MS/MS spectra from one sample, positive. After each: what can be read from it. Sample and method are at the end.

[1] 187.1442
mz:145.1338 int:100 = C7H17N2O+ loss of C2H2O
mz:128.1072 int:92 = C7H14NO+ loss of C2H5NO
mz:141.0912 int:74 = C8H13O2+ loss of CH6N2
mz:86.0967 int:73 = C5H12N+ loss of C4H7NO2
mz:81.0702 int:60 = C6H9+ loss of C3H10N2O2
mz:123.0806 int:56
mz:99.0807 int:33 = C6H11O+ loss of C3H8N2O
mz:109.0650 int:31 = C7H9O+ loss of C2H10N2O
mz:95.0857 int:27 = C7H11+ loss of C2H8N2O2
mz:187.1444 int:26 = C9H19N2O2+ precursor
mz:127.0756 int:26 = C7H11O2+ loss of C2H8N2
mz:169.0863 int:23
mz:151.0757 int:19
mz:163.9404 int:13
mz:55.9350 int:11
mz:79.0545 int:10 = C6H7+ loss of C3H12N2O2
mz:119.9756 int:9
mz:105.0700 int:9 = C8H9+ loss of CH10N2O2
Assignment: The ion is C9H19N2O2+. Class: Carboxylic acids and derivatives. RT 0.6 min.

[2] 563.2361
mz:301.0955 int:100 = C16H15NO5+•
mz:319.1066 int:48 = C19H15N2O3+
mz:245.0697 int:35
mz:263.0804 int:19 = C16H11N2O2+
mz:227.0594 int:10
mz:563.2344 int:8 = C32H33F2N2O5+ precursor
mz:302.0992 int:3
mz:342.1235 int:3
mz:307.1521 int:3
mz:167.0703 int:3
mz:293.1364 int:2
mz:283.0841 int:2
Assignment: C32H33F2N2O5+ fits the precursor and fragments; [M+H]+ of C32H32F2N2O5. Structure not assigned. RT 2.6 min.

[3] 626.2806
mz:297.1482 int:100 = C19H21O3+
mz:279.1378 int:76 = C19H19O2+
mz:115.0391 int:20 = C5H7O3+
mz:321.1486 int:16 = C21H21O3+
mz:237.0913 int:15 = C16H13O2+
mz:99.0806 int:13 = C6H11O+
mz:133.0497 int:13 = C5H9O4+
mz:97.0286 int:12 = C5H5O2+
mz:223.0757 int:12 = C15H11O2+
mz:251.1066 int:11 = C17H15O2+
mz:303.1375 int:11 = C21H19O2+
mz:345.1496 int:10
mz:211.0759 int:8 = C14H11O2+
mz:298.1513 int:7
mz:69.0338 int:7 = C4H5O+
mz:107.0492 int:7 = C7H7O+
mz:85.0286 int:7 = C4H5O2+
mz:339.1592 int:7 = C21H23O4+
Assignment: C30H44NO13+; most likely C30H40O13 as [M+NH4]+. No structure assigned. Class: Lignan glycosides. RT 2.9 min.

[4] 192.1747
mz:123.1044 int:100
mz:108.0809 int:91 = C7H10N+ loss of C6H12
mz:135.1169 int:60 = C10H15+ loss of C3H7N
mz:192.1748 int:57 = C13H22N+ precursor
mz:107.0857 int:49 = C8H11+ loss of C5H11N
mz:133.1013 int:40
mz:93.0701 int:38 = C7H9+ loss of C6H13N
mz:69.0703 int:32 = C5H9+ loss of C8H13N
mz:98.0966 int:24 = C6H12N+ loss of C7H10
mz:110.0966 int:24 = C7H12N+ loss of C6H10
mz:105.0701 int:22 = C8H9+ loss of C5H13N
mz:119.0857 int:21 = C9H11+ loss of C4H11N
mz:175.1484 int:20 = C13H19+ loss of NH3
mz:124.1125 int:16 = C8H14N+ loss of C5H8
mz:81.0702 int:11 = C6H9+ loss of C7H13N
mz:70.0655 int:10 = C4H8N+ loss of C9H14
mz:131.0855 int:9
mz:133.0650 int:9
Assignment: The ion is C13H22N+. RT 3.6 min.

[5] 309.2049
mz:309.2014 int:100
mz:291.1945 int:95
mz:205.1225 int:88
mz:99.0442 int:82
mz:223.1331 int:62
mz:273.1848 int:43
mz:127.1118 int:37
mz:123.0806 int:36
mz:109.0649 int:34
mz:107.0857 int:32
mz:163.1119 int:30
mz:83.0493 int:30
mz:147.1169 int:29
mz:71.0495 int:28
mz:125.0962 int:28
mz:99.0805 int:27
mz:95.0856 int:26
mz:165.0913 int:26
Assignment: No confident match or formula. RT 3.7 min.

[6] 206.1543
mz:206.1542 int:100 = C13H20NO+ precursor
mz:188.1435 int:38 = C13H18N+ loss of H2O
mz:107.0856 int:24 = C8H11+ loss of C5H9NO
mz:149.0963 int:22 = C10H13O+ loss of C3H7N
mz:146.0965 int:20 = C10H12N+ loss of C3H8O
mz:125.0964 int:17
mz:122.0965 int:17 = C8H12N+ loss of C5H8O
mz:134.0963 int:14 = C9H12N+ loss of C4H8O
mz:148.1124 int:12 = C10H14N+ loss of C3H6O
mz:137.1203 int:11
mz:119.0859 int:11 = C9H11+ loss of C4H9NO
mz:147.0440 int:10
mz:179.0705 int:10
mz:147.0806 int:10 = C10H11O+ loss of C3H9N
mz:147.1167 int:8 = C11H15+ loss of C2H5NO
mz:151.0764 int:8
mz:109.0649 int:8 = C7H9O+ loss of C6H11N
mz:105.0703 int:8 = C8H9+ loss of C5H11NO
Assignment: The ion is C13H20NO+. RT 3.7 min.

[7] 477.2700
mz:227.1280 int:100 = C12H19O4+
mz:125.0961 int:99
mz:133.1012 int:90
mz:245.1382 int:78 = C12H21O5+
mz:189.1122 int:61 = C9H17O4+
mz:151.1118 int:56 = C10H15O+
mz:97.1013 int:51 = C7H13+
mz:107.0856 int:44 = C8H11+
mz:59.0497 int:38 = C3H7O+
mz:253.1441 int:37 = C14H21O4+
mz:271.1535 int:37 = C14H23O5+
mz:459.2601 int:37 = C23H39O9+ loss of H2O
mz:109.1013 int:37 = C8H13+
mz:215.1275 int:36 = C11H19O4+
mz:161.0963 int:31 = C11H13O+
mz:441.2530 int:27
mz:81.0702 int:27 = C6H9+
mz:93.0700 int:26 = C7H9+
Assignment: Best ion formula, uncertain: C23H41O10+. This ion alone may not settle the call. RT 3.8 min.

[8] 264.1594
mz:264.1594 int:100 = C15H22NO3+ precursor
mz:183.1017 int:65 = C10H15O3+ loss of C5H7N
mz:134.0965 int:62 = C9H12N+ loss of C6H10O3
mz:165.0912 int:40 = C10H13O2+ loss of C5H9NO
mz:246.1488 int:20 = C15H20NO2+ loss of H2O
mz:146.0965 int:16 = C10H12N+ loss of C5H10O3
mz:125.0598 int:11 = C7H9O2+ loss of C8H13NO
mz:123.0804 int:11
mz:108.0808 int:11 = C7H10N+ loss of C8H12O3
mz:99.0442 int:10 = C5H7O2+ loss of C10H15NO
mz:137.0961 int:10 = C9H13O+ loss of C6H9NO2
mz:101.0598 int:9 = C5H9O2+ loss of C10H13NO
mz:93.0700 int:8 = C7H9+ loss of C8H13NO3
mz:228.1380 int:7 = C15H18NO+ loss of 2 H2O
mz:119.0855 int:7 = C9H11+ loss of C6H11NO3
mz:82.0654 int:6 = C5H8N+ loss of C10H14O3
mz:95.0856 int:6 = C7H11+ loss of C8H11NO3
mz:55.0548 int:5 = C4H7+
Assignment: The ion is C15H22NO3+. RT 4.1 min.

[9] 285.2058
mz:95.0856 int:100 = C7H11+ loss of C9H18O4
mz:81.0701 int:81 = C6H9+
mz:249.1851 int:75 = C16H25O2+ loss of 2 H2O
mz:69.0703 int:50 = C5H9+
mz:83.0858 int:50 = C6H11+
mz:109.1013 int:50 = C8H13+ loss of C8H16O4
mz:121.1013 int:43
mz:67.0547 int:41 = C5H7+
mz:221.1905 int:36 = C15H25O+ loss of CH2O2 + H2O
mz:57.0704 int:36 = C4H9+
mz:147.1169 int:34 = C11H15+ loss of C5H14O4
mz:97.1013 int:34 = C7H13+ loss of C9H16O4
mz:203.1796 int:34 = C15H23+ loss of CH6O4
mz:133.1013 int:34
mz:123.1169 int:32 = C9H15+ loss of C7H14O4
mz:71.0859 int:29 = C5H11+
mz:93.0701 int:29 = C7H9+ loss of C9H20O4
mz:268.2634 int:29
Assignment: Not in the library, but it fragments like Nephrosteranic acid (CCCCCCCCCCCC1OC(=O)C(C)C1C(=O)O) offset by -14.0157 = -CH2. That gives C16H28O4 ([M+H]+). Reads as one CH2 fewer (demethylated form or lower homolog). The scaffold is a hypothesis. RT 4.9 min.

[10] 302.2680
mz:95.0857 int:100 = C7H11+
mz:81.0701 int:66 = C6H9+
mz:109.1014 int:58 = C8H13+ loss of C9H23NO3
mz:83.0858 int:53 = C6H11+
mz:69.0703 int:46 = C5H9+
mz:97.1014 int:42 = C7H13+
mz:123.1169 int:32 = C9H15+ loss of C8H21NO3
mz:267.2319 int:32 = C17H31O2+ loss of H2O + NH3
mz:57.0704 int:32 = C4H9+
mz:67.0547 int:28 = C5H7+
mz:71.0860 int:28 = C5H11+
mz:55.0547 int:19 = C4H7+
mz:266.2481 int:19
mz:133.1012 int:15
mz:239.2375 int:14 = C16H31O+ loss of CH5NO2
mz:111.1168 int:14 = C8H15+ loss of C9H21NO3
mz:137.1324 int:13 = C10H17+ loss of C7H19NO3
mz:85.1015 int:12 = C6H13+
Assignment: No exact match. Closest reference: Neodihydroprotolichesterinic acid, CC1C(=O)OC(CCCCCCCCCC(C)(C)C)C1C(=O)O ([M+NH4]+ 344.2795), shifted by -42.0106 (-C2H2O). Ion C17H36NO3+, neutral C17H32O3. The scaffold is a hypothesis. RT 5.3 min.

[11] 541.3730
mz:227.1281 int:100 = C12H19O4+
mz:125.0962 int:58
mz:97.1013 int:44 = C7H13+
mz:183.1381 int:43 = C11H19O2+
mz:245.1384 int:40 = C12H21O5+
mz:189.1122 int:39 = C9H17O4+
mz:81.0701 int:37 = C6H9+
mz:95.0856 int:37 = C7H11+
mz:523.3632 int:33 = C30H51O7+ loss of H2O
mz:279.2317 int:33 = C18H31O2+
mz:109.1013 int:27 = C8H13+
mz:67.0546 int:25 = C5H7+
mz:107.0856 int:22 = C8H11+
mz:83.0857 int:22 = C6H11+
mz:121.1013 int:18
mz:69.0703 int:18 = C5H9+
mz:93.0700 int:17 = C7H9+
mz:251.2370 int:16 = C17H31O+
Assignment: Best ion formula, uncertain: C30H53O8+. RT 5.5 min.

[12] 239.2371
mz:239.2371 int:100 = C16H31O+ precursor
mz:95.0856 int:45 = C7H11+ loss of C9H20O
mz:71.0495 int:39 = C4H7O+ loss of C12H24
mz:81.0701 int:35 = C6H9+ loss of C10H22O
mz:69.0703 int:27 = C5H9+ loss of C11H22O
mz:109.1013 int:27 = C8H13+ loss of C8H18O
mz:57.0704 int:24 = C4H9+ loss of C12H22O
mz:83.0857 int:21 = C6H11+ loss of C10H20O
mz:67.0547 int:20 = C5H7+ loss of C11H24O
mz:71.0859 int:20 = C5H11+ loss of C11H20O
mz:97.1013 int:19 = C7H13+ loss of C9H18O
mz:203.1798 int:13
mz:55.0548 int:12 = C4H7+ loss of C12H24O
mz:123.1169 int:12 = C9H15+ loss of C7H16O
mz:85.1013 int:9 = C6H13+ loss of C10H18O
mz:133.1015 int:8
mz:119.0856 int:7
mz:221.1903 int:7
Assignment: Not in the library, but it fragments like FA 18:1 offset by -44.0262 = -C2H4O. Likely C16H30O, observed as [M+H]+. Treat the relationship as a lead only. RT 5.5 min.

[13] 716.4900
mz:227.1280 int:100 = C12H19O4+
mz:125.0962 int:67
mz:97.1013 int:53 = C7H13+
mz:81.0701 int:51 = C6H9+
mz:95.0856 int:48 = C7H11+
mz:189.1123 int:45 = C9H17O4+
mz:83.0858 int:40 = C6H11+
mz:109.1013 int:33 = C8H13+
mz:67.0546 int:29 = C5H7+
mz:213.1123 int:29 = C11H17O4+
mz:184.0735 int:26 = C9H12O4+•
mz:107.0856 int:25 = C8H11+
mz:121.1013 int:24
mz:93.0701 int:23 = C7H9+
mz:69.0703 int:22 = C5H9+
mz:245.1383 int:22 = C12H21O5+
mz:57.0704 int:22 = C4H9+
mz:111.0805 int:20 = C7H11O+
Assignment: C38H70NO11+; most likely C38H66O11 as [M+NH4]+. No structure assigned. RT 5.5 min.

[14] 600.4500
mz:291.1589 int:100 = C17H23O4+
mz:167.1069 int:48 = C10H15O2+
mz:309.1692 int:37 = C17H25O5+
mz:183.1019 int:37 = C10H15O3+
mz:149.0963 int:34 = C10H13O+
mz:81.0702 int:31 = C6H9+
mz:165.0913 int:24 = C10H13O2+
mz:95.0856 int:24 = C7H11+
mz:99.0442 int:22 = C5H7O2+
mz:109.1014 int:16 = C8H13+
mz:123.0805 int:16
mz:121.1013 int:16
mz:125.0598 int:15 = C7H9O2+
mz:111.0805 int:15 = C7H11O+
mz:229.1077 int:14 = C11H17O5+
mz:83.0858 int:14 = C6H11+
mz:273.1483 int:13 = C17H21O3+
mz:209.1169 int:13 = C12H17O3+
Assignment: C33H62NO8+; most likely C33H58O8 as [M+NH4]+. No structure assigned. RT 6.0 min.

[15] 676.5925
mz:357.2794 int:100 = C24H37O2+
mz:339.2687 int:16 = C24H35O+
mz:109.1013 int:16 = C8H13+
mz:95.0857 int:13 = C7H11+
mz:147.1170 int:13 = C11H15+
mz:135.1171 int:12 = C10H15+
mz:149.1328 int:12 = C11H17+
mz:81.0701 int:11 = C6H9+
mz:121.1013 int:11
mz:311.2726 int:11 = C23H35+
mz:215.1799 int:11 = C16H23+
mz:247.1693 int:10 = C16H23O2+
mz:261.1855 int:10 = C17H25O2+
mz:321.2577 int:9 = C24H33+
mz:107.0857 int:9 = C8H11+
mz:161.1326 int:9 = C12H17+
mz:201.1641 int:8 = C15H21+
mz:175.1484 int:8 = C13H19+
Assignment: C42H78NO5+; most likely C42H74O5 as [M+NH4]+. No structure assigned. Class: Steroids and steroid derivatives. RT 6.0 min.
Ranked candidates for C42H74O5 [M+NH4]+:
- CCCCCCCCCCCCCCCCCC(=O)OC1CCC2(C)C(C1)CC(O)C1C2CCC2(C)C(C(C)CCC(=O)O)CCC12 (in silico) (7%)
- CCCCCCCCCCCCCCCCCC(=O)OC1CCC2(C)C(CCC3C2CC(O)C2(C)C(C(C)CCC(=O)O)CCC32)C1 (4%)
- CCCCCCCCCCCCCCCC(=O)OC1CCC2(C)C(CCC3C2CC(O)C2(C)C(C(C)CCC(=O)OCC)CCC32)C1 (in silico) (3%)
- something else (86%)

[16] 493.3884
mz:209.1176 int:100 = C12H17O3+
mz:149.0965 int:31 = C10H13O+
mz:493.3871 int:30 = C30H53O5+ precursor
mz:81.0702 int:27 = C6H9+
mz:191.1070 int:21 = C12H15O2+
mz:109.1013 int:19 = C8H13+
mz:125.0600 int:17 = C7H9O2+
mz:163.1120 int:17 = C11H15O+
mz:95.0858 int:14 = C7H11+
mz:121.1013 int:14
mz:107.0856 int:14 = C8H11+
mz:57.0704 int:10 = C4H9+
mz:101.0600 int:10 = C5H9O2+
mz:131.0855 int:9 = C10H11+
mz:71.0858 int:8 = C5H11+
mz:145.1012 int:8 = C11H13+
mz:97.0649 int:8 = C6H9O+
mz:99.0441 int:8 = C5H7O2+
Assignment: Best ion formula, uncertain: C30H53O5+. This ion alone may not settle the call. RT 6.1 min.

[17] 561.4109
mz:561.4131 int:100 = C32H58NaO6+ precursor
mz:305.1721 int:37 = C16H26NaO4+
mz:99.0440 int:4 = C5H7O2+
mz:95.0854 int:4 = C7H11+
mz:306.1748 int:3
mz:297.2419 int:3
mz:81.0701 int:3 = C6H9+
mz:109.1014 int:3 = C8H13+
mz:133.1014 int:2
mz:249.1102 int:2 = C12H18NaO4+
mz:107.0857 int:2 = C8H11+
mz:135.1173 int:2 = C10H15+
mz:67.0546 int:2 = C5H7+
mz:57.0342 int:2 = C3H5O+
mz:59.8988 int:2
mz:51.9771 int:2
Assignment: C32H58NaO6+; most likely C32H58O6 as [M+Na]+. No structure assigned. RT 6.4 min.

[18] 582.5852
mz:564.5724 int:100 = C37H74NO2+ loss of H2O
mz:298.3105 int:91 = C19H40NO+
mz:284.2945 int:65 = C18H38NO+
mz:60.0449 int:54 = C2H6NO+
mz:280.3001 int:47 = C19H38N+
mz:95.0855 int:30 = C7H11+
mz:81.0702 int:29 = C6H9+
mz:109.1014 int:20 = C8H13+
mz:83.0859 int:19 = C6H11+
mz:565.5787 int:19
mz:282.2794 int:15 = C18H36NO+
mz:57.0341 int:15 = C3H5O+
mz:97.1013 int:15 = C7H13+
mz:69.0704 int:14 = C5H9+
mz:57.0705 int:12 = C4H9+
mz:67.0548 int:12 = C5H7+
mz:70.0656 int:7 = C4H8N+
mz:59.0498 int:7 = C3H7O+
Assignment: Ion C37H76NO3+; neutral C37H75NO3, RDBE 1; structure open. RT 6.8 min.

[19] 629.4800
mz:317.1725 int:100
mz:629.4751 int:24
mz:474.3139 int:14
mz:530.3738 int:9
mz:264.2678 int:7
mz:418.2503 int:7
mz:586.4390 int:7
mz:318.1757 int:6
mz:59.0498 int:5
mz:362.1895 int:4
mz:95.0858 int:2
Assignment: Unassigned. RT 7.1 min.

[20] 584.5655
mz:311.2943 int:100 = C20H39O2+
mz:265.2527 int:96 = C18H33O+
mz:247.2421 int:79 = C18H31+
mz:59.0497 int:71 = C3H7O+
mz:135.1171 int:48 = C10H15+
mz:81.0701 int:48 = C6H9+
mz:95.0857 int:44 = C7H11+
mz:97.1013 int:41 = C7H13+
mz:121.1014 int:40
mz:83.0858 int:39 = C6H11+
mz:149.1329 int:39 = C11H17+
mz:69.0703 int:37 = C5H9+
mz:57.0705 int:31 = C4H9+
mz:111.1171 int:28 = C8H15+
mz:109.1014 int:24 = C8H13+
mz:71.0861 int:24 = C5H11+
mz:117.0911 int:22 = C6H13O2+
mz:163.1485 int:21 = C12H19+
Assignment: C36H74NO4+; most likely C36H70O4 as [M+NH4]+. No structure assigned. Class: Fatty Acyls. RT 7.2 min.

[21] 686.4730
mz:164.0086 int:100 = C2H8NNaO4P+
mz:120.9663 int:88
mz:523.4704 int:17
mz:57.0704 int:16 = C4H9+
mz:195.0034 int:14 = C3H9NaO6P+
mz:545.4485 int:14
mz:95.0859 int:11 = C7H11+
mz:81.0702 int:11 = C6H9+
mz:71.0859 int:11 = C5H11+
mz:85.1013 int:9 = C6H13+
mz:59.0497 int:8 = C3H7O+
mz:643.4279 int:8
mz:69.0703 int:8 = C5H9+
mz:97.1014 int:7 = C7H13+
mz:109.1013 int:7 = C8H13+
mz:83.0858 int:7 = C6H11+
mz:686.4680 int:7 = C35H70NNaO8P+ precursor
mz:73.0288 int:7 = C3H5O2+
Assignment: C35H70NNaO8P+; most likely C35H70NO8P as [M+Na]+. No structure assigned. Class: Glycerophospholipids. RT 7.7 min.

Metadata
Organism: Homo sapiens
MS platform: Q Exactive
Preparation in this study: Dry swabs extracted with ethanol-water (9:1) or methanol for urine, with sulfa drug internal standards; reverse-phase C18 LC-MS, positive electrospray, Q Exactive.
This injection: extract: ethanol-water (9:1); method: C18 positive ESI, Q Exactive; material: anal region; clinical group: healthy
Study: Amerindians UrbanizationGradient
MassIVE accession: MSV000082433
